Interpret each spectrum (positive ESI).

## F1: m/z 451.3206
451.3193 [100] = precursor, 433.3094 [70] = C30H41O2+, 415.3004 [8] = C30H39O+, 405.3160 [13] = C29H41O+, 199.1469 [6], 145.0490 [11], 127.0389 [15], 107.0857 [14] = C8H11+, 95.0861 [20] = C7H11+, 81.0704 [6] = C6H9+
Annotation: The ion is C30H43O3+. Estimated probability 0.97. tR 6.0 min.

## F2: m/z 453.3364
453.3369 [78] = precursor, 435.3250 [100] = C30H43O2+, 313.2518 [8] = C22H33O+, 289.2139 [8], 229.1954 [12] = C17H25+, 221.1523 [10], 215.1792 [22] = C16H23+, 213.1632 [9] = C16H21+, 211.1482 [9] = C16H19+, 201.1633 [16] = C15H21+, 199.1477 [9] = C15H19+, 187.1481 [11] = C14H19+, 185.1320 [13] = C14H17+, 175.1484 [10] = C13H19+, 173.1324 [9] = C13H17+, 171.1165 [8] = C13H15+, 161.1325 [14] = C12H17+, 159.1170 [11] = C12H15+, 147.1169 [9] = C11H15+, 145.1015 [11] = C11H13+, 141.0907 [12] = C8H13O2+, 135.1169 [10] = C10H15+, 133.1015 [11] = C10H13+, 123.0802 [8] = C8H11O+, 121.1012 [11] = C9H13+, 119.0853 [9] = C9H11+, 107.0856 [10] = C8H11+, 95.0859 [21] = C7H11+
Annotation: The ion is C30H45O3+. Estimated probability 1.00. tR 6.0 min.

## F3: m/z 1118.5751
453.3361 [19] = C30H45O3+, 435.3249 [100] = C30H43O2+, 417.3141 [8] = C30H41O+, 407.3300 [7] = C29H43O+, 281.2267 [7] = C21H29+, 253.1948 [4] = C19H25+, 247.0807 [22] = C10H15O7+, 229.1952 [9] = C17H25+, 221.1532 [5] = C14H21O2+, 215.1792 [8] = C16H23+, 213.1637 [4] = C16H21+, 201.1639 [7] = C15H21+, 187.1480 [5] = C14H19+, 187.0594 [14] = C8H11O5+, 169.0499 [5] = C8H9O4+, 145.0496 [11] = C6H9O4+, 135.1165 [4] = C10H15+, 127.0390 [20], 109.1014 [4] = C8H13+, 109.0286 [24] = C6H5O2+, 97.0286 [5] = C5H5O2+, 95.0857 [11] = C7H11+, 85.0287 [12] = C4H5O2+
Annotation: Likely formula C54H84O23 ([M+NH4]+, ion C54H88NO23+). Estimated probability 0.95. tR 6.0 min.

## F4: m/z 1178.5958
453.3386 [8] = C30H45O3+, 451.1443 [12] = C18H27O13+, 435.3248 [20] = C30H43O2+, 433.1328 [20] = C18H25O12+, 415.1223 [28] = C18H23O11+, 397.1111 [10], 307.1019 [24] = C12H19O9+, 289.0912 [31] = C12H17O8+, 271.0806 [40] = C12H15O7+, 253.0705 [14] = C12H13O6+, 229.0703 [5] = C10H13O6+, 205.0701 [13] = C8H13O6+, 187.0602 [17] = C8H11O5+, 163.0600 [32] = C6H11O5+, 145.0493 [60] = C6H9O4+, 127.0389 [100], 109.0285 [16] = C6H5O2+, 103.0393 [23] = C4H7O3+, 99.0442 [6] = C5H7O2+, 97.0288 [11] = C5H5O2+, 85.0289 [22] = C4H5O2+
Annotation: Likely formula C56H88O25 ([M+NH4]+, ion C56H92NO25+). Estimated probability 0.95. tR 6.0 min.

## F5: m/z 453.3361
453.3355 [79] = precursor, 435.3253 [100] = C30H43O2+, 407.3333 [10] = C29H43O+, 229.1948 [18] = C17H25+, 221.1534 [12] = C14H21O2+, 215.1789 [15] = C16H23+, 213.1628 [12], 201.1640 [19] = C15H21+, 189.1638 [7] = C14H21+, 187.1478 [15] = C14H19+, 185.1325 [12] = C14H17+, 179.1426 [9] = C12H19O+, 175.1479 [11] = C13H19+, 173.1324 [11] = C13H17+, 161.1326 [17] = C12H17+, 159.1166 [13] = C12H15+, 149.1329 [7] = C11H17+, 147.1167 [12] = C11H15+, 145.1009 [13] = C11H13+, 141.0910 [7] = C8H13O2+, 135.1169 [10] = C10H15+, 133.1010 [10] = C10H13+, 121.1014 [11] = C9H13+, 119.0856 [9] = C9H11+, 109.1013 [13] = C8H13+, 107.0857 [10] = C8H11+, 95.0860 [29] = C7H11+, 81.0704 [8] = C6H9+
Annotation: The ion is C30H45O3+. Estimated probability 1.00. tR 6.0 min.

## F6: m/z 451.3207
451.3200 [100] = precursor, 433.3096 [82] = C30H41O2+, 433.1343 [5], 415.2999 [9] = C30H39O+, 405.3172 [7] = C29H41O+, 323.2033 [5], 289.0923 [7], 279.2129 [4], 271.0817 [12], 253.0720 [6], 201.1649 [4] = C15H21+, 199.1473 [5] = C15H19+, 187.0598 [9], 173.1324 [6] = C13H17+, 161.1331 [10] = C12H17+, 159.1166 [5] = C12H15+, 157.1009 [5] = C12H13+, 145.1013 [6] = C11H13+, 145.0500 [16], 133.1011 [6] = C10H13+, 127.0389 [66], 121.1017 [5] = C9H13+, 117.0703 [4] = C9H9+, 109.0288 [7] = C6H5O2+, 103.0395 [14] = C4H7O3+, 99.0446 [6] = C5H7O2+, 95.0864 [12] = C7H11+, 85.0290 [19] = C4H5O2+
Annotation: The ion is best explained as C30H43O3+. tR 6.0 min.

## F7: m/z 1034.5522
453.3357 [53] = C30H45O3+, 435.3251 [100] = C30H43O2+, 417.3142 [9] = C30H41O+, 407.3312 [8] = C29H43O+, 325.1128 [16] = C12H21O10+, 247.1687 [6] = C16H23O2+, 229.1939 [6], 221.1535 [7] = C14H21O2+, 215.1789 [6] = C16H23+, 213.1639 [5] = C16H21+, 201.1633 [13] = C15H21+, 187.1477 [8] = C14H19+, 175.1484 [6] = C13H19+, 163.1479 [4] = C12H19+, 163.0599 [26] = C6H11O5+, 161.1321 [8] = C12H17+, 159.1163 [6] = C12H15+, 145.1009 [5] = C11H13+, 145.0493 [67] = C6H9O4+, 127.0390 [29], 109.1011 [5] = C8H13+, 109.0285 [4] = C6H5O2+, 97.0286 [12] = C5H5O2+, 95.0858 [10] = C7H11+, 85.0289 [50] = C4H5O2+
Annotation: Likely formula C50H80O21 ([M+NH4]+, ion C50H84NO21+). Estimated probability 0.99. tR 6.0 min.

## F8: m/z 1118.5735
453.3360 [22] = C30H45O3+, 435.3253 [100] = C30H43O2+, 417.3139 [8] = C30H41O+, 407.3326 [8] = C29H43O+, 281.2257 [7] = C21H29+, 253.1947 [4] = C19H25+, 247.0813 [8] = C10H15O7+, 229.1946 [8] = C17H25+, 221.1532 [4] = C14H21O2+, 215.1790 [6] = C16H23+, 213.1639 [4] = C16H21+, 201.1639 [8] = C15H21+, 187.1477 [4] = C14H19+, 187.0599 [10] = C8H11O5+, 161.1323 [5] = C12H17+, 145.0494 [12] = C6H9O4+, 135.1167 [5] = C10H15+, 127.0390 [17], 109.1014 [5] = C8H13+, 109.0286 [14] = C6H5O2+, 97.0287 [8] = C5H5O2+, 95.0860 [10] = C7H11+, 85.0288 [14] = C4H5O2+
Annotation: Likely formula C54H84O23 ([M+NH4]+, ion C54H88NO23+). Estimated probability 0.95. tR 6.0 min.

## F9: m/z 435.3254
435.3252 [100] = precursor, 417.3149 [6] = C30H41O+, 339.2315 [7] = C23H31O2+, 281.2258 [6] = C21H29+, 253.1949 [11] = C19H25+, 239.1792 [5] = C18H23+, 229.1945 [7] = C17H25+, 215.1789 [7] = C16H23+, 213.1635 [8] = C16H21+, 201.1636 [7] = C15H21+, 199.1479 [7] = C15H19+, 187.1479 [9] = C14H19+, 185.1323 [9] = C14H17+, 183.1167 [6] = C14H15+, 173.1326 [5] = C13H17+, 171.1166 [5] = C13H15+, 161.1323 [7] = C12H17+, 159.1168 [7] = C12H15+, 157.1012 [5] = C12H13+, 147.1167 [6] = C11H15+, 145.1010 [7] = C11H13+, 135.1167 [5] = C10H15+, 133.1010 [5] = C10H13+, 121.1012 [6] = C9H13+, 109.1013 [9] = C8H13+, 107.0858 [5] = C8H11+, 95.0859 [13] = C7H11+, 81.0703 [5] = C6H9+
Annotation: The ion is C30H43O2+. Estimated probability 1.00. tR 6.0 min.

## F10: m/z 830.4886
471.3467 [12] = C30H47O4+, 453.3358 [91] = C30H45O3+, 441.3365 [14] = C29H45O3+, 435.3253 [100] = C30H43O2+, 423.3253 [39] = C29H43O2+, 417.3163 [7] = C30H41O+, 339.2309 [10] = C23H31O2+, 287.2008 [6] = C19H27O2+, 259.2052 [6] = C18H27O+, 221.1531 [10] = C14H21O2+, 215.1791 [8] = C16H23+, 201.1635 [6] = C15H21+, 199.1479 [6] = C15H19+, 187.1478 [14] = C14H19+, 185.1320 [7] = C14H17+, 179.1424 [7] = C12H19O+, 175.1477 [7] = C13H19+, 163.0602 [9] = C6H11O5+, 161.1323 [11] = C12H17+, 159.1170 [6] = C12H15+, 149.1322 [7] = C11H17+, 145.0494 [39] = C6H9O4+, 141.0913 [7] = C8H13O2+, 127.0390 [19], 109.1015 [6] = C8H13+, 97.0288 [11] = C5H5O2+, 95.0858 [10] = C7H11+, 85.0288 [43] = C4H5O2+
Annotation: Likely formula C42H68O15 ([M+NH4]+, ion C42H72NO15+). Estimated probability 0.97. tR 6.0 min.

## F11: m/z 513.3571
453.3359 [8] = C30H45O3+, 435.3253 [100] = C30H43O2+, 407.3306 [19] = C29H43O+, 295.2410 [9] = C22H31+, 281.2254 [10] = C21H29+, 253.1947 [9] = C19H25+, 229.1942 [14] = C17H25+, 215.1796 [14] = C16H23+, 203.1789 [19] = C15H23+, 201.1635 [14] = C15H21+, 199.1478 [8] = C15H19+, 197.1322 [7] = C15H17+, 189.1634 [8] = C14H21+, 187.1479 [9] = C14H19+, 177.1635 [43] = C13H21+, 173.1325 [8] = C13H17+, 161.1318 [10] = C12H17+, 149.1327 [16] = C11H17+, 147.1166 [12] = C11H15+, 137.1323 [7] = C10H17+, 135.1169 [9] = C10H15+, 133.1012 [10] = C10H13+, 123.1170 [14] = C9H15+, 121.1011 [19] = C9H13+, 109.1014 [14] = C8H13+, 107.0857 [9] = C8H11+, 95.0859 [47] = C7H11+, 81.0704 [8] = C6H9+
Annotation: The ion is C32H49O5+. Estimated probability 1.00. tR 6.0 min.

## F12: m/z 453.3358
453.3356 [76] = precursor, 435.3251 [100] = C30H43O2+, 229.1949 [11] = C17H25+, 221.1528 [9], 215.1792 [19] = C16H23+, 213.1632 [9] = C16H21+, 201.1635 [14] = C15H21+, 199.1481 [7] = C15H19+, 187.1480 [14] = C14H19+, 185.1321 [11] = C14H17+, 179.1428 [10], 175.1479 [10] = C13H19+, 173.1324 [11] = C13H17+, 171.1166 [7] = C13H15+, 161.1322 [14] = C12H17+, 159.1167 [14] = C12H15+, 149.1324 [8] = C11H17+, 147.1167 [13] = C11H15+, 145.1010 [10] = C11H13+, 141.0907 [11], 135.1166 [10] = C10H15+, 133.1012 [9] = C10H13+, 123.1168 [8] = C9H15+, 121.1012 [12] = C9H13+, 119.0856 [9] = C9H11+, 109.1014 [14] = C8H13+, 107.0856 [9] = C8H11+, 95.0859 [26] = C7H11+
Annotation: Level 3: related to the [M+H-H2O]+ ion of Maslinic acid, CC1(C)CCC2(C(=O)O)CCC3(C)C(=CCC4C5(C)CC(O)C(O)C(C)(C)C5CCC43C)C2C1, with -H2 (-2.0157 Da). Ion formula C30H45O3+. The scaffold is a hypothesis. Co-elutes with F7, which gives this ion as a fragment: possibly formed in the source. tR 6.0 min.

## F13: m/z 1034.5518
453.3359 [56] = C30H45O3+, 435.3252 [100] = C30H43O2+, 417.3139 [10] = C30H41O+, 407.3305 [7] = C29H43O+, 325.1122 [11] = C12H21O10+, 247.1692 [6] = C16H23O2+, 229.1951 [5] = C17H25+, 221.1532 [7] = C14H21O2+, 215.1792 [6] = C16H23+, 213.1641 [5] = C16H21+, 201.1634 [12] = C15H21+, 199.1481 [5] = C15H19+, 187.1481 [7] = C14H19+, 175.1479 [4] = C13H19+, 163.0598 [26] = C6H11O5+, 161.1324 [6] = C12H17+, 159.1171 [4] = C12H15+, 147.1168 [4] = C11H15+, 145.0494 [62] = C6H9O4+, 127.0390 [23], 97.0288 [12] = C5H5O2+, 95.0859 [7] = C7H11+, 85.0289 [45] = C4H5O2+
Annotation: Likely formula C50H80O21 ([M+NH4]+, ion C50H84NO21+). Estimated probability 0.99. tR 6.0 min.

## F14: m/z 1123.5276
1123.5281 [100] = precursor, 1063.4988 [3], 799.4224 [24] = C42H64NaO13+, 739.4006 [9] = C40H60NaO11+, 347.0943 [27] = C12H20NaO10+
Annotation: The ion is C54H84NaO23+. Class: Prenol lipids. Estimated probability 0.94. tR 6.0 min.

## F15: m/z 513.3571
453.3354 [8] = C30H45O3+, 435.3252 [100] = C30H43O2+, 407.3314 [20] = C29H43O+, 295.2414 [8] = C22H31+, 281.2255 [8] = C21H29+, 229.1942 [10] = C17H25+, 215.1791 [12] = C16H23+, 213.1639 [7] = C16H21+, 203.1790 [22] = C15H23+, 201.1632 [10] = C15H21+, 197.1321 [6] = C15H17+, 187.1477 [8] = C14H19+, 177.1633 [45] = C13H21+, 161.1322 [9] = C12H17+, 159.1168 [8] = C12H15+, 149.1324 [14] = C11H17+, 147.1167 [12] = C11H15+, 145.1011 [8] = C11H13+, 137.1327 [9] = C10H17+, 135.1167 [9] = C10H15+, 133.1010 [8] = C10H13+, 123.1170 [11] = C9H15+, 121.1012 [19] = C9H13+, 109.1014 [14] = C8H13+, 107.0854 [12] = C8H11+, 95.0858 [45] = C7H11+, 83.0860 [7] = C6H11+, 81.0706 [10] = C6H9+
Annotation: The ion is C32H49O5+. Estimated probability 1.00. tR 6.0 min.

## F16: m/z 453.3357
453.3362 [72] = precursor, 435.3250 [100] = C30H43O2+, 407.3309 [10] = C29H43O+, 253.1943 [7] = C19H25+, 229.1947 [15], 221.1536 [9], 215.1794 [12] = C16H23+, 213.1626 [9], 201.1637 [15] = C15H21+, 199.1478 [8] = C15H19+, 187.1484 [9] = C14H19+, 185.1321 [9] = C14H17+, 179.1430 [9], 175.1480 [11] = C13H19+, 173.1328 [11] = C13H17+, 161.1328 [14] = C12H17+, 159.1164 [10] = C12H15+, 149.1324 [7] = C11H17+, 147.1169 [11] = C11H15+, 145.1010 [9] = C11H13+, 141.0908 [8], 135.1166 [10] = C10H15+, 133.1013 [8] = C10H13+, 121.1014 [13] = C9H13+, 119.0857 [8] = C9H11+, 109.1012 [13] = C8H13+, 107.0857 [10] = C8H11+, 95.0859 [23] = C7H11+
Annotation: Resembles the [M+H]+ spectrum of Betulonic acid (C=C(C)C1CCC2(C(=O)O)CCC3(C)C(CCC4C5(C)CCC(=O)C(C)(C)C5CCC43C)C12, m/z 455.3520); the precursor differs by -H2. Likely C30H44O3, observed as [M+H]+. Treat the relationship as a lead only. Possibly an in-source product of F10. tR 6.1 min.

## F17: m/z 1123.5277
1123.5272 [100] = precursor, 1063.4966 [2], 799.4223 [39] = C42H64NaO13+, 799.2754 [2], 739.4005 [11], 347.0942 [42] = C12H20NaO10+
Annotation: The ion is C54H84NaO23+. Estimated probability 0.94. tR 6.1 min.

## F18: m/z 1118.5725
453.3358 [26] = C30H45O3+, 435.3251 [100] = C30H43O2+, 417.3144 [7] = C30H41O+, 407.3309 [8] = C29H43O+, 339.2314 [4] = C23H31O2+, 281.2253 [4] = C21H29+, 247.0809 [8] = C10H15O7+, 229.1945 [7] = C17H25+, 221.1528 [5] = C14H21O2+, 215.1791 [6] = C16H23+, 213.1634 [4] = C16H21+, 201.1634 [7] = C15H21+, 187.1479 [5] = C14H19+, 187.0598 [11] = C8H11O5+, 161.1323 [5] = C12H17+, 159.1167 [5] = C12H15+, 145.0494 [9] = C6H9O4+, 127.0389 [18], 109.1014 [5] = C8H13+, 109.0287 [5] = C6H5O2+, 97.0287 [17] = C5H5O2+, 95.0858 [8] = C7H11+, 85.0288 [13] = C4H5O2+
Annotation: Likely formula C54H84O23 ([M+NH4]+, ion C54H88NO23+). Estimated probability 0.94. tR 6.1 min.

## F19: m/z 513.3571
453.3334 [12], 435.3253 [100] = C30H43O2+, 417.3134 [7], 407.3317 [21] = C29H43O+, 295.2425 [7] = C22H31+, 253.1953 [8] = C19H25+, 229.1944 [17] = C17H25+, 215.1784 [13], 203.1789 [21] = C15H23+, 201.1633 [13] = C15H21+, 189.1631 [7] = C14H21+, 187.1482 [9] = C14H19+, 183.1166 [7] = C14H15+, 177.1635 [43] = C13H21+, 161.1321 [8] = C12H17+, 159.1167 [9] = C12H15+, 149.1322 [15] = C11H17+, 147.1165 [11] = C11H15+, 145.1009 [8] = C11H13+, 137.1326 [10] = C10H17+, 135.1170 [10] = C10H15+, 133.1012 [7] = C10H13+, 123.1170 [14] = C9H15+, 121.1013 [19] = C9H13+, 109.1013 [15] = C8H13+, 107.0858 [14] = C8H11+, 95.0859 [46] = C7H11+, 81.0704 [7] = C6H9+
Annotation: The ion is C32H49O5+. Estimated probability 1.00. tR 6.1 min.

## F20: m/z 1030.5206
967.2742 [6], 726.6446 [5], 640.1762 [5], 527.3394 [6], 485.3231 [5] = C37H41+, 467.3136 [59] = C30H43O4+, 449.3052 [26] = C30H41O3+, 438.3963 [5] = C27H52NO3+, 431.2933 [24] = C30H39O2+, 421.3080 [15], 403.2975 [7], 353.2500 [6], 307.1016 [44] = C12H19O9+, 289.0912 [19] = C12H17O8+, 271.1666 [5], 271.0802 [30] = C12H15O7+, 261.1843 [8] = C17H25O2+, 205.0700 [10] = C8H13O6+, 187.0601 [7] = C8H11O5+, 181.1212 [5], 163.0598 [79] = C6H11O5+, 145.0494 [100] = C6H9O4+, 127.0389 [95], 109.0287 [10] = C6H5O2+, 103.0391 [44] = C4H7O3+, 99.0444 [10] = C5H7O2+, 97.0284 [10] = C5H5O2+, 85.0288 [37] = C4H5O2+
Annotation: Likely formula C50H76O21 ([M+NH4]+, ion C50H80NO21+). Estimated probability 0.91. tR 6.1 min.

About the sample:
Organism or sample type: Hechtia texensis
Acquired on: Orbitrap Fusion
Sample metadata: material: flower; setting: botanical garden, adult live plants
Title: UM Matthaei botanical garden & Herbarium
Keywords: Plant peptides
Accession: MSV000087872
